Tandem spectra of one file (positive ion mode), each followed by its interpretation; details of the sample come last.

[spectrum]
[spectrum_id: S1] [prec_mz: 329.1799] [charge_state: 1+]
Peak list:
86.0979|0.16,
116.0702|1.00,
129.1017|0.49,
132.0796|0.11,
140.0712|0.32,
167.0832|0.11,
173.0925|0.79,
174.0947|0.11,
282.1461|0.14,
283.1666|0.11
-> Likely formula C14H24N4O5 ([M+H]+, ion C14H25N4O5+). Class: Polypeptides. Retention 45 s.
Annotated peaks: m/z 282.1461 C13H20N3O4+ loss of CH5NO; m/z 173.0925 C7H13N2O3+ loss of C7H12N2O2; m/z 140.0712 C7H10NO2+ loss of C7H15N3O3; m/z 132.0796 C9H10N+ loss of C5H15N3O5; m/z 129.1017 C6H13N2O+; m/z 116.0702 C5H10NO2+
Structure candidates for C14H24N4O5 [M+H]+, most likely first: CC(C)C(NC(=O)CN)C(=O)NCC(=O)N1CCCC1C(=O)O (in silico) 10%; CC(C)C(N)C(=O)NCC(=O)NCC(=O)N1CCCC1C(=O)O (in silico) 4%; other 86%

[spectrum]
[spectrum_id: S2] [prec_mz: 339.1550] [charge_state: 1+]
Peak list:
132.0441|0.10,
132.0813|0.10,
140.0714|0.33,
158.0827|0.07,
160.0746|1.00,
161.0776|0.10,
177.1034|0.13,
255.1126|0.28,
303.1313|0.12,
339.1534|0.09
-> Likely formula C16H22N2O6 ([M+H]+, ion C16H23N2O6+). Class: Indoles and derivatives. Retention 39 s.
Annotated peaks: m/z 339.1534 C16H23N2O6+ (precursor); m/z 255.1126 C15H15N2O2+ loss of CH8O4; m/z 160.0746 C10H10NO+ loss of C6H13NO5; m/z 140.0714 C7H10NO2+ loss of C9H13NO4; m/z 132.0813 C9H10N+; m/z 132.0441 C8H6NO+
Structure candidates for C16H22N2O6 [M+H]+, most likely first: Desoxyfructo-serotonin, O=C(CNCCc1c[nH]c2ccc(O)cc12)C(O)C(O)C(O)CO 12%; O=C(NCCc1c[nH]c2ccc(O)cc12)C(O)CC(O)C(O)CO (in silico) 5%; Oc1ccc2[nH]cc(CCNCC3(O)OCC(O)C(O)C3O)c2c1 3%; other 80%

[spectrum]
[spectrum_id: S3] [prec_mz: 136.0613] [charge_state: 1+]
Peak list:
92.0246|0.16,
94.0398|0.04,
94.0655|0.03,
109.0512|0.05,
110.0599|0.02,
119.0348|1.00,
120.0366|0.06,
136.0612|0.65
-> C5H5N5, seen as [M+H]+. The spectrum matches Adenine, Nc1ncnc2[nH]cnc12 (MSI level 2). Class: Organoheterocyclic compounds > Imidazopyrimidines. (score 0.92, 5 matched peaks). Retention 18 s.
Annotated peaks: m/z 136.0612 C5H6N5+ (precursor); m/z 119.0348 C5H3N4+ loss of NH3; m/z 109.0512 C4H5N4+ loss of HCN; m/z 94.0398 C4H4N3+ loss of CH2N2; m/z 92.0246 C4H2N3+ loss of CH4N2

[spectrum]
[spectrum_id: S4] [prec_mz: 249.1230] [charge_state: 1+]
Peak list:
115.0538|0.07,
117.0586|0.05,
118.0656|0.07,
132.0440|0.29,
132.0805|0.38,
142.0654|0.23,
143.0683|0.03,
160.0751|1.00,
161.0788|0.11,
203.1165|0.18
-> Likely formula C13H16N2O3 ([M+H]+, ion C13H17N2O3+). Class: Indoles and derivatives. Retention 56 s.
Annotated peaks: m/z 203.1165 C12H15N2O+ loss of CH2O2; m/z 160.0751 C10H10NO+ loss of C3H7NO2; m/z 142.0654 C10H8N+ loss of C3H9NO3; m/z 132.0805 C9H10N+ loss of C4H7NO3; m/z 132.0440 C8H6NO+ loss of C5H11NO2; m/z 118.0656 C8H8N+ loss of C5H9NO3; m/z 115.0538 C9H7+ loss of C4H10N2O3
Structure candidates for C13H16N2O3 [M+H]+, most likely first: CC(NCCc1c[nH]c2ccc(O)cc12)C(=O)O 13%; CC(O)C(=O)NCCc1c[nH]c2ccc(O)cc12 (in silico) 7%; other 80%

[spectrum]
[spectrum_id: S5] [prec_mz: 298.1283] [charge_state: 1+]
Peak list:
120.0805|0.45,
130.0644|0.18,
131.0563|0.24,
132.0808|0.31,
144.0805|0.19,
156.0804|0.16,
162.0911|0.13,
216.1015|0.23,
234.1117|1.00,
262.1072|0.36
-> Likely formula C14H19NO6 ([M+H]+, ion C14H20NO6+). Class: Carboxylic acids and derivatives. Retention 34 s.
Annotated peaks: m/z 262.1072 C14H16NO4+ loss of 2 H2O; m/z 234.1117 C13H16NO3+ loss of CH2O2 + H2O; m/z 216.1015 C13H14NO2+ loss of CH6O4; m/z 162.0911 C10H12NO+ loss of C4H8O5; m/z 156.0804 C11H10N+ loss of C3H10O6; m/z 144.0805 C10H10N+ loss of C4H10O6; m/z 132.0808 C9H10N+ loss of C5H10O6; m/z 130.0644 C9H8N+ loss of C5H12O6; m/z 120.0805 C8H10N+ loss of C6H10O6
Structure candidates for C14H19NO6 [M+H]+, most likely first: O=C(O)C(Cc1ccccc1)NCC1(O)OCC(O)C1O 28%; O=CC(NC(Cc1ccccc1)C(=O)O)C(O)C(O)CO (in silico) 5%; O=C(O)C(Cc1ccccc1)N=CC(O)C(O)C(O)CO (in silico) 3%; other 64%

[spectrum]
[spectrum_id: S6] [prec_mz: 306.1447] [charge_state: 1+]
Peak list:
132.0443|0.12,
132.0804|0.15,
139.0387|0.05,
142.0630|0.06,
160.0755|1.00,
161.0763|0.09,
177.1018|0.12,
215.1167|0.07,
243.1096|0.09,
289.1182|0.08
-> Ion formula C15H20N3O4+; adduct and structure open. Retention 85 s.
Annotated peaks: m/z 289.1182 C15H17N2O4+ loss of NH3; m/z 215.1167 C13H15N2O+ loss of C2H5NO3; m/z 177.1018 C10H13N2O+ loss of C5H7NO3; m/z 160.0755 C10H10NO+ loss of C5H10N2O3; m/z 139.0387 C7H7O3+ loss of C8H13N3O; m/z 132.0804 C9H10N+ loss of C6H10N2O4; m/z 132.0443 C8H6NO+ loss of C7H14N2O3

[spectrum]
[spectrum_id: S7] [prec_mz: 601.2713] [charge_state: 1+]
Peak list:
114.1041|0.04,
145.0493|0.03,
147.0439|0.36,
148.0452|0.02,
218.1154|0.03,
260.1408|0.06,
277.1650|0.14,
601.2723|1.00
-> Ion formula C26H41N4O12+; adduct and structure open. Retention 76 s.
Annotated peaks: m/z 601.2723 C26H41N4O12+ (precursor); m/z 277.1650 C14H21N4O2+; m/z 260.1408 C16H20O3+•; m/z 147.0439 C9H7O2+; m/z 145.0493 C6H9O4+

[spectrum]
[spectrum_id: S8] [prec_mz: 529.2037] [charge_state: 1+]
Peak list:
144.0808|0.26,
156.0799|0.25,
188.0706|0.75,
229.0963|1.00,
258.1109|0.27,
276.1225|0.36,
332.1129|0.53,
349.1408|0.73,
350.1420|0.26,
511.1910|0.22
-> Likely formula C23H32N2O12 ([M+H]+, ion C23H33N2O12+). Retention 51 s.
Annotated peaks: m/z 511.1910 C23H31N2O11+ loss of H2O; m/z 332.1129 C17H18NO6+ loss of C6H15NO6; m/z 276.1225 C15H18NO4+; m/z 258.1109 C15H16NO3+; m/z 229.0963 C13H13N2O2+; m/z 188.0706 C11H10NO2+; m/z 156.0799 C11H10N+; m/z 144.0808 C10H10N+

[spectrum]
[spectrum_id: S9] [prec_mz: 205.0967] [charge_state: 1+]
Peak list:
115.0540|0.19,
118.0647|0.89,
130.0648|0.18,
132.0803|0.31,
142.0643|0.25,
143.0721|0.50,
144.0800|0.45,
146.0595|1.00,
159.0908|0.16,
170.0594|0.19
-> Putatively Tryptophan (C11H12N2O2, [M+H]+): C(=O)(O)C(N)Cc1c[nH]c2ccccc12 A positional isomer or stereoisomer could give the same spectrum. Retention 54 s.
Annotated peaks: m/z 170.0594 C11H8NO+ loss of H2O + NH3; m/z 159.0908 C10H11N2+ tryptophan immonium; m/z 146.0595 C9H8NO+ loss of C2H5NO; m/z 144.0800 C10H10N+ loss of CH3NO2; m/z 143.0721 C10H9N+•; m/z 142.0643 C10H8N+ loss of CH5NO2; m/z 132.0803 C9H10N+ (piece *Cc1c[nH]c2ccccc12); m/z 130.0648 C9H8N+ indolylmethyl (quinolinium); m/z 118.0647 C8H8N+ (piece *c1c[nH]c2ccccc12); m/z 115.0540 C9H7+ loss of C2H6N2O2

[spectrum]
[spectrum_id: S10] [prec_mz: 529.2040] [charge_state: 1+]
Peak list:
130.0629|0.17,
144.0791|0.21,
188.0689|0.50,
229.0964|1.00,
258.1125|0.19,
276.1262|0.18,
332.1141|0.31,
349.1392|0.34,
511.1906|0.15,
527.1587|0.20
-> Likely formula C23H32N2O12 ([M+H]+, ion C23H33N2O12+). Retention 48 s.
Annotated peaks: m/z 511.1906 C23H31N2O11+ loss of H2O; m/z 349.1392 C17H21N2O6+ loss of C6H12O6; m/z 332.1141 C17H18NO6+ loss of C6H15NO6; m/z 276.1262 C18H16N2O+•; m/z 258.1125 C15H16NO3+; m/z 229.0964 C13H13N2O2+

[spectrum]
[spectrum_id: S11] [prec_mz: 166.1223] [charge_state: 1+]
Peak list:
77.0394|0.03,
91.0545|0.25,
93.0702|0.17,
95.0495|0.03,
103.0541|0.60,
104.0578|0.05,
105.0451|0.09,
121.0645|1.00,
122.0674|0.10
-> Ion formula C10H16NO+; adduct and structure open. Retention 26 s.
Annotated peaks: m/z 121.0645 C8H9O+ loss of C2H7N; m/z 103.0541 C8H7+ loss of C2H9NO; m/z 93.0702 C7H9+ loss of C3H7NO; m/z 91.0545 C7H7+ loss of C3H9NO

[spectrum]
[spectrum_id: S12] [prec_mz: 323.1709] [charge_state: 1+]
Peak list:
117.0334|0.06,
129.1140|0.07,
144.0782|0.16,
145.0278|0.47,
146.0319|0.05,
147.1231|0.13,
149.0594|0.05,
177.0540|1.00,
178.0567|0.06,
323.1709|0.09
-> Likely formula C15H22N4O4 ([M+H]+, ion C15H23N4O4+). Class: Cinnamic acids and derivatives. Retention 73 s.
Annotated peaks: m/z 323.1709 C15H23N4O4+ (precursor); m/z 177.0540 C10H9O3+ loss of C5H14N4O; m/z 149.0594 C9H9O2+ loss of C6H14N4O2; m/z 147.1231 C5H15N4O+ loss of C10H8O3; m/z 145.0278 C9H5O2+ loss of C6H18N4O2; m/z 129.1140 C5H13N4+ loss of C10H10O4; m/z 117.0334 C8H5O+
Structure candidates for C15H22N4O4 [M+H]+, most likely first: COc1cc(C=CC(=O)NCCC(O)CNC(=N)N)ccc1O (in silico) 11%; COc1cc(C=CC(=O)NCC(O)CCNC(=N)N)ccc1O (in silico) 3%; other 86%

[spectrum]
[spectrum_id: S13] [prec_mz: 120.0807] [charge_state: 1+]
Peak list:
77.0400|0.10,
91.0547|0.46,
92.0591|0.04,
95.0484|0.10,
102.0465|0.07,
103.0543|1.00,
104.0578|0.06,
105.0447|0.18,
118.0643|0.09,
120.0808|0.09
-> Ion formula C8H10N+; adduct and structure open. Possibly formed in the source. Retention 32 s.
Annotated peaks: m/z 120.0808 C8H10N+ (precursor); m/z 103.0543 C8H7+ loss of NH3; m/z 91.0547 C7H7+ loss of CH3N

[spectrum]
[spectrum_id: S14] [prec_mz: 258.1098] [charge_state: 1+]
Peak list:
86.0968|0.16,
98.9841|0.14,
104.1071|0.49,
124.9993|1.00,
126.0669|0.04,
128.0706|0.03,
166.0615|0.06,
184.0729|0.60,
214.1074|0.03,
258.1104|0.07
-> Neutral formula C8H20NO6P ([M+H]+); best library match Glycero-3-phosphocholine, SMILES C(OP(=O)([O-])OCC[N+](C)(C)C)C(O)CO. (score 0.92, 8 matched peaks). Retention 16 s.
Annotated peaks: m/z 258.1104 C8H21NO6P+ (precursor); m/z 184.0729 C5H15NO4P+ phosphocholine head group; m/z 166.0615 C5H13NO3P+ (piece *P(=O)([O-])OCC[N+](C)(C)C); m/z 124.9993 C2H6O4P+ loss of C6H15NO2; m/z 104.1071 C5H14NO+ choline; m/z 98.9841 H4O4P+ loss of C8H17NO2; m/z 86.0968 C5H12N+ loss of C3H9O6P

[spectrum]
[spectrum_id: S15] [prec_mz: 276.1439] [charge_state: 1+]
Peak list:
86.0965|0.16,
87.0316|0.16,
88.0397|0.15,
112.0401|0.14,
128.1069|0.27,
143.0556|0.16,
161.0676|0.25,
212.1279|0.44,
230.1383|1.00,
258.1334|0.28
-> Ion formula C12H22NO6+; adduct and structure open. Class: Carboxylic acids and derivatives. Retention 24 s.
Annotated peaks: m/z 258.1334 C12H20NO5+ loss of H2O; m/z 230.1383 C11H20NO4+ loss of CH2O2; m/z 212.1279 C11H18NO3+ loss of CH2O2 + H2O; m/z 128.1069 C7H14NO+ loss of C5H8O5; m/z 112.0401 C5H6NO2+ loss of C7H16O4; m/z 88.0397 C3H6NO2+ loss of C9H16O4; m/z 86.0965 C5H12N+ loss of C7H10O6

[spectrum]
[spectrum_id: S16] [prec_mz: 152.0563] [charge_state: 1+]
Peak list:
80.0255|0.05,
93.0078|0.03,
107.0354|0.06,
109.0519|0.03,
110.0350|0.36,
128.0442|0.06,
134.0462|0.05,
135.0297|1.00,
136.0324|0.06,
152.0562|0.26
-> Level 2: guanine | C5H5N5O | [M+H]+ | n1c(N)nc(O)c2[nH]cnc12 Could also be Isoguanine (Nc1nc(=O)[nH]c2nc[nH]c12). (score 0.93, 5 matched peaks). Retention 22 s.
Annotated peaks: m/z 152.0562 C5H6N5O+ (precursor); m/z 135.0297 C5H3N4O+ loss of NH3; m/z 134.0462 C5H4N5+ loss of H2O; m/z 110.0350 C4H4N3O+ loss of CH2N2

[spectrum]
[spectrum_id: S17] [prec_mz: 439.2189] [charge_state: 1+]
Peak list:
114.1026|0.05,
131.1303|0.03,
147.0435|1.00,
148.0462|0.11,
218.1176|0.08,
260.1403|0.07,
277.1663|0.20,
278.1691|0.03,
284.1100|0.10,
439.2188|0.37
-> Likely formula C20H30N4O7 ([M+H]+, ion C20H31N4O7+). Retention 67 s.
Annotated peaks: m/z 439.2188 C20H31N4O7+ (precursor); m/z 284.1100 C11H16N4O5+•; m/z 277.1663 C14H21N4O2+ loss of C6H10O5; m/z 218.1176 C13H16NO2+; m/z 147.0435 C9H7O2+; m/z 114.1026 C5H12N3+
Structure candidates for C20H30N4O7 [M+H]+, most likely first: N=C(N)NCCCCNC(=O)C=Cc1ccc(OC2OC(CO)C(O)C(O)C2O)cc1 (in silico) 20%; other 80%

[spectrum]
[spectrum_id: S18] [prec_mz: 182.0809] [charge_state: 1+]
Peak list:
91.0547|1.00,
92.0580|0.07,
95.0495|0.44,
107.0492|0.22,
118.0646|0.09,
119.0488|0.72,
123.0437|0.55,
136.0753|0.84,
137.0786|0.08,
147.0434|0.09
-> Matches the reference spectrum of Tyrosine. Formula C9H11NO3, ion [M+H]+, structure NC(Cc1ccc(O)cc1)C(=O)O. Isomers are not excluded. Compound class: Organic acids and derivatives > Carboxylic acids and derivatives. Retention 20 s.
Annotated peaks: m/z 147.0434 C9H7O2+ loss of H2O + NH3; m/z 136.0753 C8H10NO+ tyrosine immonium; m/z 123.0437 C7H7O2+ loss of C2H5NO; m/z 119.0488 C8H7O+ loss of CH5NO2; m/z 118.0646 C8H8N+ loss of CH2O2 + H2O; m/z 107.0492 C7H7O+ hydroxybenzyl; m/z 95.0495 C6H7O+ (piece *c1ccc(O)cc1); m/z 91.0547 C7H7+ benzyl/tropylium

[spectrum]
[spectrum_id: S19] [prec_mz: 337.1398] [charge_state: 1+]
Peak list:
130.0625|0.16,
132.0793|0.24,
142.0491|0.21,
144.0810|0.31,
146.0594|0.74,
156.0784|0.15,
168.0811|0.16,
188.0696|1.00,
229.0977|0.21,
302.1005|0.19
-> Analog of 1-beta-D-Glucopyranosyl-L-tryptophan (NC(Cc1cn(C2OC(CO)C(O)C(O)C2O)c2ccccc12)C(=O)O); mass difference -30.0106, -CH2O. 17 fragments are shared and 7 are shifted. That gives C16H20N2O6 ([M+H]+). The link is tentative. Retention 57 s.
Annotated peaks: m/z 302.1005 C16H16NO5+ loss of H2O + NH3; m/z 229.0977 C13H13N2O2+ loss of C3H8O4; m/z 188.0696 C11H10NO2+ loss of C5H11NO4; m/z 168.0811 C12H10N+ loss of C4H11NO6; m/z 146.0594 C9H8NO+ loss of C7H13NO5; m/z 144.0810 C10H10N+ loss of C6H11NO6; m/z 142.0491 C6H8NO3+ loss of C10H13NO3

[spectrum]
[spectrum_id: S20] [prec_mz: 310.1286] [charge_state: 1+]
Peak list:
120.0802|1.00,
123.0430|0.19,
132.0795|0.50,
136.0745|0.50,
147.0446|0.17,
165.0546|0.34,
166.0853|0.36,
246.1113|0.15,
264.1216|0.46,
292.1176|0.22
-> Ion formula C15H20NO6+; adduct and structure open. Class: Carboxylic acids and derivatives. Retention 33 s.
Annotated peaks: m/z 292.1176 C15H18NO5+ loss of H2O; m/z 264.1216 C14H18NO4+ loss of CH2O2; m/z 246.1113 C14H16NO3+ loss of CH2O2 + H2O; m/z 166.0853 C9H12NO2+ loss of C6H8O4; m/z 165.0546 C9H9O3+ loss of C6H11NO3; m/z 147.0446 C9H7O2+ loss of C6H13NO4; m/z 136.0745 C8H10NO+ loss of C7H10O5; m/z 132.0795 C9H10N+ loss of C6H10O6; m/z 123.0430 C7H7O2+ loss of C8H13NO4; m/z 120.0802 C8H10N+ loss of C7H10O6

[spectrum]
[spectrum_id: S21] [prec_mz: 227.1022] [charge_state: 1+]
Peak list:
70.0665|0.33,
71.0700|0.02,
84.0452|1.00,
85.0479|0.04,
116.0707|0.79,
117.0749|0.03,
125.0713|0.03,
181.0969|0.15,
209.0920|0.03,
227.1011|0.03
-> [M+H]+ of PyroGlu-Pro (C10H14N2O4); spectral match. O=C1CCC(C(=O)N2CCCC2C(=O)O)N1 A positional isomer or stereoisomer could give the same spectrum. Class: Organic acids and derivatives / Carboxylic acids and derivatives. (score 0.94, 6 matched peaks). Retention 35 s.
Annotated peaks: m/z 227.1011 C10H15N2O4+ (precursor); m/z 209.0920 C10H13N2O3+ loss of H2O; m/z 181.0969 C9H13N2O2+ loss of CH2O2; m/z 125.0713 C6H9N2O+ loss of C4H6O3; m/z 116.0707 C5H10NO2+ loss of C5H5NO2; m/z 84.0452 C4H6NO+ (piece *C1CCC(=O)N1)

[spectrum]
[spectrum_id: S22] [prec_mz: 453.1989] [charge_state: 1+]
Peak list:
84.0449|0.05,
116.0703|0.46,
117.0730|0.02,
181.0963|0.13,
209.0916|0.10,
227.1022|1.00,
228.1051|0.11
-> Ion formula C20H29N4O8+; adduct and structure open. Retention 35 s.
Annotated peaks: m/z 227.1022 C10H15N2O4+; m/z 209.0916 C10H13N2O3+; m/z 181.0963 C9H13N2O2+; m/z 116.0703 C5H10NO2+; m/z 84.0449 C4H6NO+

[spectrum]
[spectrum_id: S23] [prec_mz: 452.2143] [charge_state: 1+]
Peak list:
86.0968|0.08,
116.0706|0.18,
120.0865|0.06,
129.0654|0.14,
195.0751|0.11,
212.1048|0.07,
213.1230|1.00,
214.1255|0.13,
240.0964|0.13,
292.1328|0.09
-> Likely formula C20H29N5O7 ([M+H]+, ion C20H30N5O7+). Class: Polypeptides. Retention 81 s.
Annotated peaks: m/z 240.0964 C10H14N3O4+; m/z 213.1230 C10H17N2O3+; m/z 195.0751 C9H11N2O3+; m/z 129.0654 C5H9N2O2+; m/z 116.0706 C5H10NO2+; m/z 86.0968 C5H12N+
Structure candidates for C20H29N5O7 [M+H]+, most likely first: NC(=O)CCC(NC(=O)C1CCC(=O)N1)C(=O)N1CCCC1C(=O)N1CCCC1C(=O)O (in silico) 21%; other 79%

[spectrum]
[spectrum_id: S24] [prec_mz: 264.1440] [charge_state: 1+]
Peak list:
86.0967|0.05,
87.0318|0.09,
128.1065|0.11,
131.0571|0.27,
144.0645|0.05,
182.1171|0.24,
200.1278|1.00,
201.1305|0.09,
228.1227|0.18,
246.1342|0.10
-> Likely formula C11H21NO6 ([M+H]+, ion C11H22NO6+). Class: Carboxylic acids and derivatives. Retention 26 s.
Annotated peaks: m/z 246.1342 C11H20NO5+ loss of H2O; m/z 228.1227 C11H18NO4+ loss of 2 H2O; m/z 200.1278 C10H18NO3+ loss of CH2O2 + H2O; m/z 182.1171 C10H16NO2+ loss of CH6O4; m/z 144.0645 C6H10NO3+ loss of C5H12O3; m/z 128.1065 C7H14NO+ loss of C4H8O5; m/z 86.0967 C5H12N+ loss of C6H10O6
Structure candidates for C11H21NO6 [M+H]+, most likely first: CC(C)CC(NCC(=O)C(O)C(O)CO)C(=O)O 19%; CC(C)CC(NCC1(O)OCC(O)C1O)C(=O)O (in silico) 16%; other 65%

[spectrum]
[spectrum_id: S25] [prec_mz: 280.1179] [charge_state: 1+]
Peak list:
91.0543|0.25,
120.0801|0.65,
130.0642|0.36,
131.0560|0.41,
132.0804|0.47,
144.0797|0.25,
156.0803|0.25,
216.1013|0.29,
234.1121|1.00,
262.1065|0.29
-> Ion formula C14H18NO5+; adduct and structure open. Retention 34 s.
Annotated peaks: m/z 262.1065 C14H16NO4+ loss of H2O; m/z 234.1121 C13H16NO3+ loss of CH2O2; m/z 216.1013 C13H14NO2+ loss of CH2O2 + H2O; m/z 156.0803 C11H10N+ loss of C3H8O5; m/z 144.0797 C10H10N+ loss of C4H8O5; m/z 132.0804 C9H10N+ loss of C5H8O5; m/z 130.0642 C9H8N+ loss of C5H10O5; m/z 120.0801 C8H10N+ loss of C6H8O5; m/z 91.0543 C7H7+ loss of C7H11NO5

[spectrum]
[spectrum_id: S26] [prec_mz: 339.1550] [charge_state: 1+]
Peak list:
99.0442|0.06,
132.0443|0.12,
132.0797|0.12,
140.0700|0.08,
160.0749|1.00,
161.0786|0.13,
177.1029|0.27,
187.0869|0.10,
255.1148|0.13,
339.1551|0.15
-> Likely formula C16H22N2O6 ([M+H]+, ion C16H23N2O6+). Class: Indoles and derivatives. Retention 44 s.
Annotated peaks: m/z 339.1551 C16H23N2O6+ (precursor); m/z 187.0869 C11H11N2O+ loss of C5H12O5; m/z 177.1029 C10H13N2O+ loss of C6H10O5; m/z 160.0749 C10H10NO+ loss of C6H13NO5; m/z 140.0700 C7H10NO2+ loss of C9H13NO4; m/z 132.0797 C9H10N+; m/z 132.0443 C8H6NO+; m/z 99.0442 C5H7O2+
Structure candidates for C16H22N2O6 [M+H]+, most likely first: Desoxyfructo-serotonin, O=C(CNCCc1c[nH]c2ccc(O)cc12)C(O)C(O)C(O)CO 12%; O=C(NCCc1c[nH]c2ccc(O)cc12)C(O)CC(O)C(O)CO (in silico) 5%; Oc1ccc2[nH]cc(CCNCC3(O)OCC(O)C(O)C3O)c2c1 3%; other 80%

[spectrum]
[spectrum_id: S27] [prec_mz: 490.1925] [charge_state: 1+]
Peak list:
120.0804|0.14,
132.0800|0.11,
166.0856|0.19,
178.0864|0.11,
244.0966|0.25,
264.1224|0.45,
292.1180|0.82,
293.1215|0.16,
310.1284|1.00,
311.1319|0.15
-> Likely formula C21H31NO12 ([M+H]+, ion C21H32NO12+). Retention 29 s.
Annotated peaks: m/z 310.1284 C15H20NO6+ loss of C6H12O6; m/z 292.1180 C15H18NO5+ loss of C6H14O7; m/z 264.1224 C14H18NO4+; m/z 244.0966 C14H14NO3+; m/z 178.0864 C10H12NO2+; m/z 166.0856 C9H12NO2+; m/z 132.0800 C9H10N+; m/z 120.0804 C8H10N+
Structure candidates for C21H31NO12 [M+H]+, most likely first: O=C(O)C(Cc1ccccc1)NCC1(O)OCC(O)C(OC2OC(CO)C(O)C(O)C2O)C1O 24%; O=C(O)C(Cc1ccccc1)NCC1(O)OC(CO)C(OC2OC(CO)C(O)C(O)C2O)C1O (in silico) 6%; other 70%

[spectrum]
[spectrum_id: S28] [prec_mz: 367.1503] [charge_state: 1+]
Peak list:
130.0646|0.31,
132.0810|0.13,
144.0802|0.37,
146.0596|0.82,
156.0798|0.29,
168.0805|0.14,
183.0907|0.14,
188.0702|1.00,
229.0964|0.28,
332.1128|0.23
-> [M+H]+ of 1-beta-D-Glucopyranosyl-L-tryptophan (C17H22N2O7); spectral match. NC(Cc1cn(C2OC(CO)C(O)C(O)C2O)c2ccccc12)C(=O)O. Retention 52 s.
Annotated peaks: m/z 332.1128 C17H18NO6+ loss of H2O + NH3; m/z 229.0964 C13H13N2O2+ loss of C4H10O5; m/z 188.0702 C11H10NO2+ loss of C6H13NO5; m/z 183.0907 C12H11N2+ loss of C5H12O7; m/z 168.0805 C12H10N+ loss of C5H13NO7; m/z 156.0798 C11H10N+; m/z 146.0596 C9H8NO+; m/z 144.0802 C10H10N+; m/z 132.0810 C9H10N+; m/z 130.0646 C9H8N+ indolylmethyl (quinolinium)

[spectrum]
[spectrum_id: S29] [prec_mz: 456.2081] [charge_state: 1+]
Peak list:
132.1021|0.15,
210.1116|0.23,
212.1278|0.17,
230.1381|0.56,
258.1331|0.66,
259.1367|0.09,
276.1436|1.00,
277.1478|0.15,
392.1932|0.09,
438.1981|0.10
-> Likely formula C18H33NO12 ([M+H]+, ion C18H34NO12+). Retention 25 s.
Annotated peaks: m/z 438.1981 C18H32NO11+ loss of H2O; m/z 392.1932 C17H30NO9+ loss of CH2O2 + H2O; m/z 276.1436 C12H22NO6+ loss of C6H12O6; m/z 258.1331 C12H20NO5+ loss of C6H14O7; m/z 230.1381 C11H20NO4+; m/z 212.1278 C11H18NO3+; m/z 210.1116 C11H16NO3+; m/z 132.1021 C6H14NO2+
Structure candidates for C18H33NO12 [M+H]+, most likely first: CC(C)CC(NCC1(O)OCC(O)C(OC2OC(CO)C(O)C(O)C2O)C1O)C(=O)O 23%; CC(C)CC(NCC1(O)OC(CO)C(OC2OC(CO)C(O)C(O)C2O)C1O)C(=O)O 13%; other 64%

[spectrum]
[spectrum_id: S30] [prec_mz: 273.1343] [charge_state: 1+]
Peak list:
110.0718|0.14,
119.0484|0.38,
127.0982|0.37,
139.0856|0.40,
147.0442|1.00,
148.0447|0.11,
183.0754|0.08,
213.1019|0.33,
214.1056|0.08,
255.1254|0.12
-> Likely formula C14H16N4O2 ([M+H]+, ion C14H17N4O2+). Class: Cinnamic acids and derivatives. Retention 91 s.
Annotated peaks: m/z 213.1019 C13H13N2O+ loss of CH4N2O; m/z 147.0442 C9H7O2+ loss of C5H10N4; m/z 139.0856 C7H11N2O+ loss of C7H6N2O; m/z 127.0982 C5H11N4+ loss of C9H6O2; m/z 119.0484 C8H7O+ loss of C6H10N4O; m/z 110.0718 C5H8N3+ loss of C9H9NO2

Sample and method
Source given for the study: food metagenome
Instrument: maXis
Preparation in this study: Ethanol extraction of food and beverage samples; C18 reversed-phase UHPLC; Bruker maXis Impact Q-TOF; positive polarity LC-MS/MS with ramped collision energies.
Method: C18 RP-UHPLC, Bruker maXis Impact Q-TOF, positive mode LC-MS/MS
Extract: ethanol
Material: food and beverage
Dataset: Global Foodomics dataset 3500
